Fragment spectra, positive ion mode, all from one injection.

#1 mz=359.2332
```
mz 85.040 abund 0.110 C3H5N2O+
mz 91.054 abund 0.056 C7H7+
mz 93.070 abund 0.085 C7H9+
mz 97.040 abund 0.066 C4H5N2O+
mz 105.070 abund 0.090 C8H9+
mz 107.086 abund 0.190 C8H11+
mz 119.086 abund 0.051 C9H11+
mz 121.101 abund 0.069 C9H13+
mz 122.096 abund 0.168 C8H12N+
mz 125.071 abund 0.062 C6H9N2O+
mz 133.101 abund 0.242 C10H13+
mz 135.080 abund 0.212 C9H11O+
mz 146.072 abund 0.055
mz 146.096 abund 0.101 C10H12N+
mz 147.076 abund 0.074 C5H11N2O3+
mz 149.096 abund 0.288 C10H13O+
mz 160.112 abund 0.092 C11H14N+
mz 161.096 abund 0.241 C11H13O+
mz 164.107 abund 0.217 C10H14NO+
mz 174.091 abund 0.052 C11H12NO+
mz 176.107 abund 0.162 C11H14NO+
mz 178.123 abund 0.096 C11H16NO+
mz 188.107 abund 0.072 C12H14NO+
mz 196.133 abund 0.136 C11H18NO2+
mz 205.134 abund 0.835 C12H17N2O+
mz 251.140 abund 0.058 C13H19N2O3+
mz 256.227 abund 0.095
mz 359.234 abund 1.000 C21H31N2O3+ precursor
```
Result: Composition C21H31N2O3+; not identified further. Confidence 0.93. RT 5.6 min.

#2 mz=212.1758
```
mz 152.143 abund 0.429 C10H18N+
mz 170.154 abund 1.000 C10H20NO+
mz 212.176 abund 0.810 C11H22N3O+ precursor
```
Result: C11H22N3O+; most likely C11H21N3O as [M+H]+. No structure assigned. Confidence 0.82. RT 5.6 min.

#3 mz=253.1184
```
mz 105.070 abund 0.007
mz 119.086 abund 0.008
mz 121.076 abund 0.009
mz 133.076 abund 0.033 C8H9N2+
mz 133.101 abund 0.007
mz 134.084 abund 0.016
mz 145.076 abund 0.011
mz 147.055 abund 0.027 C8H7N2O+
mz 147.080 abund 0.008
mz 147.117 abund 0.007
mz 161.071 abund 0.309 C9H9N2O+
mz 161.095 abund 0.007
mz 162.079 abund 0.006
mz 165.091 abund 0.006
mz 175.075 abund 0.009
mz 175.112 abund 0.010
mz 189.066 abund 0.057 C10H9N2O2+
mz 193.098 abund 0.109 C10H13N2O2+
mz 194.105 abund 0.093 C10H14N2O2+•
mz 207.101 abund 0.007
mz 221.092 abund 0.165 C11H13N2O3+
mz 235.132 abund 0.013
mz 253.118 abund 1.000 C12H17N2O4+ precursor
```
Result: C12H17N2O4+; most likely C12H16N2O4 as [M+H]+. No structure assigned. Confidence 0.99. RT 5.6 min.
Candidates for C12H16N2O4 [M+H]+, with the chance of each: methyl 3-[5-(3-methoxy-3-oxopropyl)pyrazin-2-yl]propanoate, COC(=O)CCc1cnc(CCC(=O)OC)cn1 11%; something else 89%

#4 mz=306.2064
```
mz 95.086 abund 0.016
mz 107.086 abund 0.025 C8H11+
mz 108.081 abund 0.025 C7H10N+
mz 123.080 abund 0.012
mz 124.076 abund 0.015
mz 135.117 abund 0.019
mz 145.089 abund 0.012
mz 146.096 abund 0.013
mz 148.112 abund 0.034 C10H14N+
mz 158.096 abund 0.020
mz 160.112 abund 0.094 C11H14N+
mz 163.112 abund 0.031 C11H15O+
mz 208.170 abund 0.020
mz 239.091 abund 0.017
mz 242.190 abund 0.019
mz 244.142 abund 0.018
mz 246.111 abund 0.013
mz 252.175 abund 0.012
mz 260.131 abund 0.018
mz 261.124 abund 0.014
mz 270.152 abund 0.012
mz 270.185 abund 0.066 C18H24NO+
mz 274.108 abund 0.016
mz 288.126 abund 0.031
mz 288.164 abund 0.036
mz 288.196 abund 0.582 C18H26NO2+
mz 306.207 abund 1.000 C18H28NO3+ precursor
```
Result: C18H28NO3+; most likely C18H27NO3 as [M+H]+. No structure assigned. Confidence 0.86. RT 5.7 min.

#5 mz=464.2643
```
mz 79.054 abund 0.029 C6H7+
mz 80.050 abund 0.024
mz 81.070 abund 0.024
mz 83.049 abund 0.022
mz 91.054 abund 0.089 C7H7+
mz 93.070 abund 0.053 C7H9+
mz 100.076 abund 0.098 C5H10NO+
mz 101.060 abund 0.106 C5H9O2+
mz 105.070 abund 0.033 C8H9+
mz 107.085 abund 0.030 C8H11+
mz 109.065 abund 0.023
mz 112.076 abund 0.030 C6H10NO+
mz 117.070 abund 0.103 C9H9+
mz 119.086 abund 0.080 C9H11+
mz 121.065 abund 0.040 C8H9O+
mz 134.096 abund 0.046 C9H12N+
mz 135.081 abund 0.029 C9H11O+
mz 138.091 abund 0.031 C8H12NO+
mz 156.102 abund 0.029 C8H14NO2+
mz 157.101 abund 0.021
mz 178.123 abund 0.034 C11H16NO+
mz 180.102 abund 0.096 C10H14NO2+
mz 196.134 abund 0.027 C11H18NO2+
mz 203.106 abund 0.024
mz 220.134 abund 0.031 C13H18NO2+
mz 234.149 abund 0.680 C14H20NO2+
mz 358.186 abund 0.539 C17H28NO7+
mz 464.264 abund 1.000 C25H38NO7+ precursor
```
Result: Composition C25H38NO7+; not identified further. Confidence 0.93. RT 5.7 min.

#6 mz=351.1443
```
mz 145.101 abund 0.370 C11H13+
mz 157.101 abund 0.382 C12H13+
mz 159.117 abund 0.339 C12H15+
mz 171.117 abund 0.388 C13H15+
mz 173.096 abund 0.302 C12H13O+
mz 185.096 abund 0.319 C13H13O+
mz 187.112 abund 0.312 C13H15O+
mz 189.091 abund 0.299 C12H13O2+
mz 199.112 abund 0.381 C14H15O+
mz 203.107 abund 0.330 C13H15O2+
mz 213.128 abund 0.312 C15H17O+
mz 217.122 abund 0.344 C14H17O2+
mz 227.107 abund 0.403 C15H15O2+
mz 241.122 abund 0.352 C16H17O2+
mz 245.118 abund 0.412 C15H17O3+
mz 259.133 abund 0.464 C16H19O3+
mz 269.154 abund 0.318
mz 273.113 abund 0.451 C16H17O4+
mz 273.149 abund 0.327 C17H21O3+
mz 287.129 abund 0.569 C17H19O4+
mz 287.164 abund 0.491
mz 291.125 abund 0.297
mz 305.139 abund 0.560 C17H21O5+
mz 315.123 abund 0.319 C18H19O5+
mz 315.159 abund 0.541
mz 333.134 abund 0.694 C18H21O6+
mz 333.171 abund 0.554
mz 351.144 abund 1.000 C18H23O7+ precursor
```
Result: C18H23O7+; most likely C18H22O7 as [M+H]+. No structure assigned. Confidence 0.86. RT 5.7 min.

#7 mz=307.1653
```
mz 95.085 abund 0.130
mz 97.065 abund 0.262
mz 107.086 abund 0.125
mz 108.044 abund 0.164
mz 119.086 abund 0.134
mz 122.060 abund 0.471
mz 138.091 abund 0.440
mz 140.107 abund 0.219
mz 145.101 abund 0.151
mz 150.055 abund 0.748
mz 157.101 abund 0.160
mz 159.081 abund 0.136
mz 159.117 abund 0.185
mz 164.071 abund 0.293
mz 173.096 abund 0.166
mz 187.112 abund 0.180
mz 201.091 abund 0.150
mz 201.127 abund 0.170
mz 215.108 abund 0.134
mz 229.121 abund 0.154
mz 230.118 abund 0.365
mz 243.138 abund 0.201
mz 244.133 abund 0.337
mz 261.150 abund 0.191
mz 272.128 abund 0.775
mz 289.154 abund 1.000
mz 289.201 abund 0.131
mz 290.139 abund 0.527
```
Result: Unassigned. RT 5.7 min.

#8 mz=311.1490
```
mz 107.086 abund 0.467 C8H11+
mz 109.065 abund 0.399 C7H9O+
mz 119.086 abund 0.497 C9H11+
mz 121.065 abund 0.373 C8H9O+
mz 123.080 abund 0.403 C8H11O+
mz 135.080 abund 0.433 C9H11O+
mz 145.101 abund 0.516 C11H13+
mz 147.080 abund 0.438 C10H11O+
mz 159.080 abund 0.398 C11H11O+
mz 159.117 abund 0.464 C12H15+
mz 161.096 abund 0.379 C11H13O+
mz 163.075 abund 0.458 C10H11O2+
mz 173.096 abund 0.595 C12H13O+
mz 177.091 abund 0.452 C11H13O2+
mz 187.112 abund 0.615 C13H15O+
mz 191.106 abund 0.451 C12H15O2+
mz 201.127 abund 0.403 C14H17O+
mz 205.086 abund 0.436 C12H13O3+
mz 205.122 abund 0.666 C13H17O2+
mz 215.107 abund 0.465 C14H15O2+
mz 219.137 abund 0.484 C14H19O2+
mz 229.123 abund 0.479 C15H17O2+
mz 233.117 abund 0.780 C14H17O3+
mz 247.133 abund 0.910 C15H19O3+
mz 265.144 abund 0.538 C15H21O4+
mz 275.128 abund 0.668 C16H19O4+
mz 293.138 abund 1.000 C16H21O5+
mz 311.150 abund 0.948 C16H23O6+ precursor
```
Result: C16H23O6+; most likely C16H22O6 as [M+H]+. No structure assigned. Confidence 0.95. RT 5.7 min.

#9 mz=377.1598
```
mz 105.070 abund 0.194 C8H9+
mz 107.086 abund 0.215 C8H11+
mz 109.065 abund 0.207 C7H9O+
mz 135.081 abund 0.214 C9H11O+
mz 145.101 abund 0.196 C11H13+
mz 157.101 abund 0.223 C12H13+
mz 161.096 abund 0.194 C11H13O+
mz 171.117 abund 0.196 C13H15+
mz 173.096 abund 0.212 C12H13O+
mz 183.117 abund 0.198 C14H15+
mz 197.133 abund 0.207 C15H17+
mz 211.112 abund 0.217 C15H15O+
mz 225.128 abund 0.243 C16H17O+
mz 243.138 abund 0.238 C16H19O2+
mz 253.123 abund 0.262 C17H17O2+
mz 257.117 abund 0.202 C16H17O3+
mz 267.138 abund 0.259 C18H19O2+
mz 271.133 abund 0.292 C17H19O3+
mz 285.149 abund 0.281 C18H21O3+
mz 295.133 abund 0.206 C19H19O3+
mz 299.129 abund 0.251 C18H19O4+
mz 313.144 abund 0.451 C19H21O4+
mz 331.154 abund 0.376 C19H23O5+
mz 341.139 abund 0.275 C20H21O5+
mz 341.176 abund 0.219
mz 359.149 abund 0.536 C20H23O6+
mz 359.189 abund 0.290
mz 377.160 abund 1.000 C20H25O7+ precursor
```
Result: Composition C20H25O7+; not identified further. Confidence 1.00. RT 5.7 min.

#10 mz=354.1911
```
mz 80.050 abund 0.215 C5H6N+
mz 88.039 abund 0.412 C3H6NO2+
mz 95.086 abund 0.345 C7H11+
mz 102.055 abund 0.078 C4H8NO2+
mz 119.086 abund 0.108 C9H11+
mz 133.101 abund 0.077 C10H13+
mz 140.071 abund 0.113 C7H10NO2+
mz 145.101 abund 0.071 C11H13+
mz 155.107 abund 0.091 C9H15O2+
mz 157.101 abund 0.092 C12H13+
mz 161.096 abund 0.111 C11H13O+
mz 166.086 abund 0.133 C9H12NO2+
mz 173.096 abund 0.086 C12H13O+
mz 175.112 abund 0.144 C12H15O+
mz 202.123 abund 0.238 C13H16NO+
mz 203.107 abund 0.161 C13H15O2+
mz 205.122 abund 0.118 C13H17O2+
mz 230.117 abund 0.118
mz 234.149 abund 0.175 C14H20NO2+
mz 262.144 abund 0.235 C15H20NO3+
mz 294.170 abund 0.783 C16H24NO4+
mz 301.144 abund 0.068 C18H21O4+
mz 319.154 abund 0.144 C18H23O5+
mz 322.129 abund 0.082
mz 322.166 abund 0.099 C17H24NO5+
mz 336.147 abund 0.078
mz 337.165 abund 0.119 C18H25O6+
mz 354.192 abund 1.000 C18H28NO6+ precursor
```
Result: Composition C18H28NO6+; not identified further. Confidence 0.99. RT 5.8 min.

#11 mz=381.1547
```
mz 109.065 abund 0.346 C7H9O+
mz 135.080 abund 0.393 C9H11O+
mz 157.101 abund 0.375 C12H13+
mz 171.117 abund 0.353 C13H15+
mz 173.096 abund 0.363 C12H13O+
mz 187.112 abund 0.344 C13H15O+
mz 201.091 abund 0.358 C13H13O2+
mz 215.107 abund 0.467 C14H15O2+
mz 229.123 abund 0.429 C15H17O2+
mz 243.102 abund 0.371 C15H15O3+
mz 243.138 abund 0.388 C16H19O2+
mz 257.117 abund 0.570 C16H17O3+
mz 271.133 abund 0.447 C17H19O3+
mz 275.128 abund 0.402 C16H19O4+
mz 285.113 abund 0.382 C17H17O4+
mz 289.144 abund 0.366 C17H21O4+
mz 299.128 abund 0.384 C18H19O4+
mz 299.164 abund 0.396
mz 303.123 abund 0.495 C17H19O5+
mz 317.139 abund 0.689 C18H21O5+
mz 317.175 abund 0.405
mz 335.149 abund 0.494 C18H23O6+
mz 345.133 abund 0.458 C19H21O6+
mz 345.170 abund 0.471
mz 349.133 abund 0.357
mz 363.144 abund 0.701 C19H23O7+
mz 363.182 abund 0.454
mz 381.153 abund 1.000 C19H25O8+ precursor
```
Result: C19H25O8+; most likely C19H24O8 as [M+H]+. No structure assigned. Confidence 0.90. RT 5.8 min.

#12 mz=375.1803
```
mz 107.086 abund 0.350 C8H11+
mz 109.065 abund 0.376 C7H9O+
mz 119.086 abund 0.331 C9H11+
mz 135.080 abund 0.327 C9H11O+
mz 157.101 abund 0.344 C12H13+
mz 171.117 abund 0.343 C13H15+
mz 173.096 abund 0.329 C12H13O+
mz 177.089 abund 0.580
mz 183.117 abund 0.382 C14H15+
mz 207.099 abund 0.399
mz 211.112 abund 0.366 C15H15O+
mz 219.115 abund 0.405
mz 225.128 abund 0.413 C16H17O+
mz 229.122 abund 0.416 C15H17O2+
mz 239.144 abund 0.335 C17H19O+
mz 243.138 abund 0.331 C16H19O2+
mz 253.122 abund 0.448 C17H17O2+
mz 267.138 abund 0.367 C18H19O2+
mz 271.133 abund 0.505 C17H19O3+
mz 285.149 abund 0.525 C18H21O3+
mz 299.129 abund 0.509 C18H19O4+
mz 313.144 abund 0.714 C19H21O4+
mz 319.238 abund 0.633
mz 331.154 abund 0.760 C19H23O5+
mz 341.138 abund 0.541 C20H21O5+
mz 341.175 abund 0.329
mz 359.150 abund 1.000 C20H23O6+
mz 359.188 abund 0.384
```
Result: Composition C21H27O6+; not identified further. Confidence 0.96. RT 5.9 min.

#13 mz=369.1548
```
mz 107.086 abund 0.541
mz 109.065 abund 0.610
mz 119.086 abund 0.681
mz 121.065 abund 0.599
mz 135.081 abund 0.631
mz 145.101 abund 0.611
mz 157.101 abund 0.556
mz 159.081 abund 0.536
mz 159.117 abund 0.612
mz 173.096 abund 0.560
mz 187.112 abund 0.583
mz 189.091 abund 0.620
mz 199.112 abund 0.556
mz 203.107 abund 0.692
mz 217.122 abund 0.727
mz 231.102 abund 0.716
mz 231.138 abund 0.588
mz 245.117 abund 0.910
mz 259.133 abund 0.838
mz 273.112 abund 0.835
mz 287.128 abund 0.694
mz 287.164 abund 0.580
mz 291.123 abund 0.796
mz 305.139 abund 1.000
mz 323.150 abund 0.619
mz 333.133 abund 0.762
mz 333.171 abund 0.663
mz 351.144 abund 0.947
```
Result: No annotation. RT 5.9 min.

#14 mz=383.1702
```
mz 107.086 abund 0.453 C8H11+
mz 109.065 abund 0.516 C7H9O+
mz 123.080 abund 0.448 C8H11O+
mz 135.080 abund 1.000 C9H11O+
mz 145.101 abund 0.430 C11H13+
mz 159.117 abund 0.424 C12H15+
mz 161.096 abund 0.472 C11H13O+
mz 173.096 abund 0.549 C12H13O+
mz 175.075 abund 0.438 C11H11O2+
mz 187.111 abund 0.422 C13H15O+
mz 187.145 abund 0.483
mz 189.091 abund 0.462 C12H13O2+
mz 199.112 abund 0.479 C14H15O+
mz 217.123 abund 0.441 C14H17O2+
mz 227.107 abund 0.513
mz 231.102 abund 0.438 C14H15O3+
mz 231.138 abund 0.510 C15H19O2+
mz 241.123 abund 0.583 C16H17O2+
mz 245.117 abund 0.555 C15H17O3+
mz 259.133 abund 0.720 C16H19O3+
mz 273.149 abund 0.609 C17H21O3+
mz 287.128 abund 0.731 C17H19O4+
mz 301.144 abund 0.766 C18H21O4+
mz 305.139 abund 0.618 C17H21O5+
mz 315.228 abund 0.623
mz 319.155 abund 0.745 C18H23O5+
mz 347.149 abund 0.722 C19H23O6+
mz 365.158 abund 0.876
```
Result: C19H27O8+; most likely C19H26O8 as [M+H]+. No structure assigned. Confidence 0.92. RT 5.9 min.

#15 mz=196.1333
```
mz 79.054 abund 0.021
mz 95.086 abund 0.026
mz 105.070 abund 0.037
mz 107.086 abund 0.039
mz 108.081 abund 0.021
mz 109.101 abund 0.023
mz 113.964 abund 0.079
mz 122.096 abund 0.033
mz 131.974 abund 0.047
mz 133.065 abund 0.025
mz 136.076 abund 0.062 C8H10NO+
mz 136.084 abund 0.022
mz 150.091 abund 0.130 C9H12NO+
mz 150.127 abund 0.045 C10H16N+
mz 152.107 abund 0.025
mz 164.070 abund 0.147
mz 164.107 abund 0.034
mz 178.123 abund 1.000 C11H16NO+
mz 196.133 abund 0.738 C11H18NO2+ precursor
```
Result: Composition C11H18NO2+; not identified further. Confidence 1.00. RT 6.0 min.

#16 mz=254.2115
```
mz 86.060 abund 0.029
mz 98.060 abund 0.039
mz 101.060 abund 1.000 C5H9O2+
mz 116.071 abund 0.043 C5H10NO2+
mz 118.086 abund 0.901 C5H12NO2+
mz 130.086 abund 0.101 C6H12NO2+
mz 171.117 abund 0.021
mz 184.133 abund 0.121 C10H18NO2+
mz 186.149 abund 0.550 C10H20NO2+
mz 254.212 abund 0.902 C15H28NO2+ precursor
```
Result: Composition C15H28NO2+; not identified further. Confidence 1.00. RT 6.0 min.

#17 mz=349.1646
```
mz 107.085 abund 0.212 C8H11+
mz 109.065 abund 0.212 C7H9O+
mz 119.086 abund 0.243 C9H11+
mz 145.101 abund 0.226 C11H13+
mz 157.101 abund 0.270 C12H13+
mz 159.117 abund 0.240 C12H15+
mz 171.117 abund 0.260 C13H15+
mz 173.096 abund 0.224 C12H13O+
mz 183.117 abund 0.251 C14H15+
mz 197.133 abund 0.256 C15H17+
mz 211.112 abund 0.247 C15H15O+
mz 215.107 abund 0.262 C14H15O2+
mz 225.128 abund 0.250 C16H17O+
mz 229.122 abund 0.299 C15H17O2+
mz 243.138 abund 0.389 C16H19O2+
mz 257.118 abund 0.250 C16H17O3+
mz 257.154 abund 0.311 C17H21O2+
mz 267.138 abund 0.224 C18H19O2+
mz 271.133 abund 0.366 C17H19O3+
mz 285.149 abund 0.580 C18H21O3+
mz 289.145 abund 0.255 C17H21O4+
mz 303.123 abund 0.208 C17H19O5+
mz 303.160 abund 0.478 C18H23O4+
mz 313.144 abund 0.354 C19H21O4+
mz 313.180 abund 0.234
mz 331.155 abund 0.705 C19H23O5+
mz 331.191 abund 0.279
mz 349.165 abund 1.000 C19H25O6+ precursor
```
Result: C19H25O6+; most likely C19H24O6 as [M+H]+. No structure assigned. Confidence 0.90. RT 6.0 min.

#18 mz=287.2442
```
mz 86.060 abund 0.031
mz 128.082 abund 1.000 C5H10N3O+
mz 128.143 abund 0.149 C8H18N+
mz 160.170 abund 0.249 C9H22NO+
mz 196.170 abund 0.137 C12H22NO+
mz 228.196 abund 0.113 C13H26NO2+
mz 238.191 abund 0.066 C13H24N3O+
mz 287.244 abund 0.254 C14H31N4O2+ precursor
```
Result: C14H31N4O2+; most likely C14H30N4O2 as [M+H]+. No structure assigned. Confidence 0.95. RT 6.0 min.

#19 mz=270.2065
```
mz 84.045 abund 0.023
mz 101.060 abund 0.573 C5H9O2+
mz 102.055 abund 0.496 C4H8NO2+
mz 109.065 abund 0.026
mz 114.055 abund 0.029
mz 134.081 abund 1.000 C5H12NO3+
mz 146.081 abund 0.046 C6H12NO3+
mz 157.101 abund 0.027
mz 184.133 abund 0.064 C10H18NO2+
mz 193.086 abund 0.034
mz 202.144 abund 0.668 C10H20NO3+
mz 207.138 abund 0.020
mz 210.112 abund 0.041
mz 217.122 abund 0.047
mz 235.133 abund 0.052
mz 238.109 abund 0.040
mz 253.108 abund 0.028
mz 253.143 abund 0.051
mz 270.207 abund 0.198 C15H28NO3+ precursor
```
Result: Composition C15H28NO3+; not identified further. Confidence 0.95. RT 6.0 min.

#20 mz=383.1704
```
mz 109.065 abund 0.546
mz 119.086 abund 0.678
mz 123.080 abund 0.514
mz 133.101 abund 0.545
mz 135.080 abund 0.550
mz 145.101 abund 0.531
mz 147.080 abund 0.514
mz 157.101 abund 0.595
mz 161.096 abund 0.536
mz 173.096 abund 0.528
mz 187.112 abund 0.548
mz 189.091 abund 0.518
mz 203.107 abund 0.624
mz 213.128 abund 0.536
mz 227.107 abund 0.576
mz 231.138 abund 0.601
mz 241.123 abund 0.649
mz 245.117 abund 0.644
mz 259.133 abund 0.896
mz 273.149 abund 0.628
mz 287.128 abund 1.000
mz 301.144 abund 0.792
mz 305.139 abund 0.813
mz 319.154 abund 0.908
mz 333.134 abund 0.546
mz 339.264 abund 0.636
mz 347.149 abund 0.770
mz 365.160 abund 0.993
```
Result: No annotation. RT 6.1 min.

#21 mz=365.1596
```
mz 107.086 abund 0.275 C8H11+
mz 109.065 abund 0.269 C7H9O+
mz 135.081 abund 0.275 C9H11O+
mz 157.101 abund 0.319 C12H13+
mz 159.117 abund 0.268 C12H15+
mz 161.096 abund 0.267 C11H13O+
mz 171.117 abund 0.334 C13H15+
mz 187.112 abund 0.307 C13H15O+
mz 199.112 abund 0.336 C14H15O+
mz 213.127 abund 0.289 C15H17O+
mz 227.107 abund 0.296 C15H15O2+
mz 241.122 abund 0.376 C16H17O2+
mz 245.117 abund 0.287 C15H17O3+
mz 255.138 abund 0.392 C17H19O2+
mz 259.133 abund 0.361 C16H19O3+
mz 269.117 abund 0.305 C17H17O3+
mz 273.149 abund 0.301 C17H21O3+
mz 283.133 abund 0.283 C18H19O3+
mz 287.128 abund 0.408 C17H19O4+
mz 301.144 abund 0.557 C18H21O4+
mz 301.180 abund 0.285
mz 305.139 abund 0.323 C17H21O5+
mz 319.154 abund 0.479 C18H23O5+
mz 329.138 abund 0.455 C19H21O5+
mz 329.175 abund 0.343
mz 347.149 abund 0.691 C19H23O6+
mz 347.187 abund 0.389
mz 365.159 abund 1.000 C19H25O7+ precursor
```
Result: Composition C19H25O7+; not identified further. Confidence 1.00. RT 6.1 min.

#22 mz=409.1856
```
mz 95.049 abund 0.434 C6H7O+
mz 109.065 abund 0.496 C7H9O+
mz 119.086 abund 0.458 C9H11+
mz 135.080 abund 0.461 C9H11O+
mz 157.101 abund 0.439 C12H13+
mz 161.096 abund 0.427 C11H13O+
mz 171.117 abund 0.444 C13H15+
mz 173.096 abund 0.430 C12H13O+
mz 225.128 abund 0.414 C16H17O+
mz 229.122 abund 0.427 C15H17O2+
mz 241.123 abund 0.439 C16H17O2+
mz 243.138 abund 0.420 C16H19O2+
mz 257.117 abund 0.414 C16H17O3+
mz 271.133 abund 0.526 C17H19O3+
mz 285.113 abund 0.440
mz 285.149 abund 0.510 C18H21O3+
mz 299.128 abund 0.436 C18H19O4+
mz 299.165 abund 0.498 C19H23O3+
mz 313.144 abund 0.708 C19H21O4+
mz 327.159 abund 0.705 C20H23O4+
mz 331.117 abund 0.414 C18H19O6+
mz 331.154 abund 0.541 C19H23O5+
mz 345.134 abund 0.412 C19H21O6+
mz 345.170 abund 0.782 C20H25O5+
mz 373.165 abund 0.723 C21H25O6+
mz 391.137 abund 0.411
mz 391.176 abund 0.862 C21H27O7+
mz 409.188 abund 1.000 C21H29O8+ precursor
```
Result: C21H29O8+; most likely C21H28O8 as [M+H]+. No structure assigned. Confidence 0.93. RT 6.1 min.
Candidates for C21H28O8 [M+H]+, with the chance of each: COC1=CC(=O)C2CC3OC(=O)CC4C(C)(O)C(OC)C(O)C(C2(C)C1=O)C34C 8%; COC1=C(C)C2(O)CC(=O)OC3CC4C(C)C(O)C(O)C(=O)C4(C)C(C1=O)C32C (in silico) 8%; COC1=CC(C)C2CC3OC(=O)CC4(O)C(C)(O)C(O)C(=O)C(C2(C)C1=O)C34C (in silico) 3%; something else 81%

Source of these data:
Source given for the study: environmental samples
Mass spectrometer: Q Exactive
Preparation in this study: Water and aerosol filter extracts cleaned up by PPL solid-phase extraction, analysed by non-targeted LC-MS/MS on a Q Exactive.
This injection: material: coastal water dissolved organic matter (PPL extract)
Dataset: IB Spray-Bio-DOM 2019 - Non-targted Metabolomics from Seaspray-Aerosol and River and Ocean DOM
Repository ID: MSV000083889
